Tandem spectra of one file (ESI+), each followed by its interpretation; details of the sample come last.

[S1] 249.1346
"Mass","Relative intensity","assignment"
"249.1347","100.0","precursor"
"72.0811","36.9","C4H10N+"
"126.0552","18.2","C6H8NO2+"
"219.1241","16.4","C11H15N4O+"
"222.0437","9.4",""
"150.0587","8.2",""
"84.0445","7.8","C4H6NO+"
"150.0914","6.3","C9H12NO+"
"221.1397","6.1",""
"123.0794","5.7","C6H9N3+•"
Assignment: Formula only (level 4): ion C12H17N4O2+; adduct uncertain. Observed at 31 s.

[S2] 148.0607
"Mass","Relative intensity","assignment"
"84.0445","100.0","C4H6NO+"
"102.0550","33.0","C4H8NO2+"
"130.0502","29.9","C5H8NO3+"
"103.0543","15.1",""
"107.0492","8.7",""
"148.0607","7.2","precursor"
"84.0809","7.0",""
"79.0544","6.6",""
"119.0527","6.4",""
"85.0478","5.1",""
Assignment: [M+H]+ of glutamic acid (C5H9NO4); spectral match. NC(CCC(=O)O)C(=O)O. (Carboxylic acids and derivatives). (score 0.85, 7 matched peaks). Observed at 31 s.

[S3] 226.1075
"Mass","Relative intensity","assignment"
"226.1073","100.0","precursor"
"126.0552","13.7","C6H8NO2+"
"208.0972","9.0","C11H14NO3+"
"82.0652","7.0","C5H8N+"
"207.1130","5.9",""
"127.0392","4.6","C6H7O3+"
"101.0598","3.8","C5H9O2+"
"55.0547","3.6","C4H7+"
"166.0863","3.4","C9H12NO2+"
"100.0757","2.4","C5H10NO+"
Assignment: C11H16NO4+; most likely C11H15NO4 as [M+H]+. No structure assigned. Observed at 38 s.

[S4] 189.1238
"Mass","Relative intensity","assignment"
"86.0965","100.0","C5H12N+"
"132.1022","74.2","C6H14NO2+"
"143.1181","56.6","C7H15N2O+"
"130.0502","10.5","C5H8NO3+"
"144.1021","8.3","C7H14NO2+"
"72.0811","8.1","C4H10N+"
"87.0998","7.8",""
"133.1055","5.0",""
"100.0757","5.0","C5H10NO+"
"74.0603","4.9","C3H8NO+"
Assignment: C8H17N2O3+; most likely C8H16N2O3 as [M+H]+. No structure assigned. Likely class: Carboxylic acids and derivatives. Observed at 40 s.
Ranked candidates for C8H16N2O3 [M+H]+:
- Gly-Ile, CCC(C)C(NC(=O)CN)C(=O)O, p=0.15
- Gly-Leu, CC(C)CC(NC(=O)CN)C(=O)O, p=0.12
- none of these, p=0.73

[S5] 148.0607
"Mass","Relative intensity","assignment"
"84.0445","100.0","C4H6NO+"
"102.0550","33.6","C4H8NO2+"
"130.0502","31.3","C5H8NO3+"
"148.0607","8.6","precursor"
"84.0809","6.9",""
"130.9668","5.8",""
"85.0478","4.9",""
"130.0865","4.3",""
"107.9506","4.2",""
"56.0499","2.9","C3H6N+"
Assignment: glutamic acid, C5H9NO4, [M+H]+, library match (level 2). SMILES NC(CCC(=O)O)C(=O)O. Belongs to Organic acids and derivatives / Carboxylic acids and derivatives. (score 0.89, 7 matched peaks). Observed at 41 s.

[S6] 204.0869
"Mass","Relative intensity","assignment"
"116.0708","100.0","C5H10NO2+"
"160.0393","64.4",""
"88.0394","39.8","C3H6NO2+"
"162.0761","24.8","C6H12NO4+"
"144.1021","17.3",""
"102.0552","10.8","C4H8NO2+"
"126.0916","10.7","C7H12NO+"
"158.0813","10.6","C7H12NO3+"
"186.1128","9.5",""
"130.0501","8.5","C5H8NO3+"
Assignment: C8H14NO5+; most likely C8H13NO5 as [M+H]+. No structure assigned. Likely class: Carboxylic acids and derivatives. Observed at 46 s.

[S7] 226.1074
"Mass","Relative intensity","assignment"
"226.1074","100.0","precursor"
"126.0552","48.9","C6H8NO2+"
"101.0598","22.1","C5H9O2+"
"55.0547","13.2","C4H7+"
"83.0493","3.9","C5H7O+"
"127.0586","2.9",""
"208.0974","2.3","C11H14NO3+"
"59.0496","2.0","C3H7O+"
"187.0055","1.7",""
"82.0653","1.7",""
Assignment: Best ion formula, uncertain: C11H16NO4+. Observed at 48 s.
Ranked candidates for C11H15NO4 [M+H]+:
- 5-(3-hydroxy-2-methyl-4-oxo-1-pyridinyl)pentanoic acid, Cc1c(O)c(=O)ccn1CCCCC(=O)O, p=0.35
- none of these, p=0.65

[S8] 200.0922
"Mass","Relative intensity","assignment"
"156.1020","100.0","C8H14NO2+"
"165.0547","99.7","C9H9O3+"
"183.0655","83.4","C9H11O4+"
"137.0600","48.6","C8H9O2+"
"112.0758","43.3","C6H10NO+"
"128.9510","38.0",""
"131.9746","29.4",""
"123.0443","25.1","C7H7O2+"
"200.0921","21.5","precursor"
"123.0792","15.0",""
Assignment: The ion is C9H14NO4+. Observed at 51 s.

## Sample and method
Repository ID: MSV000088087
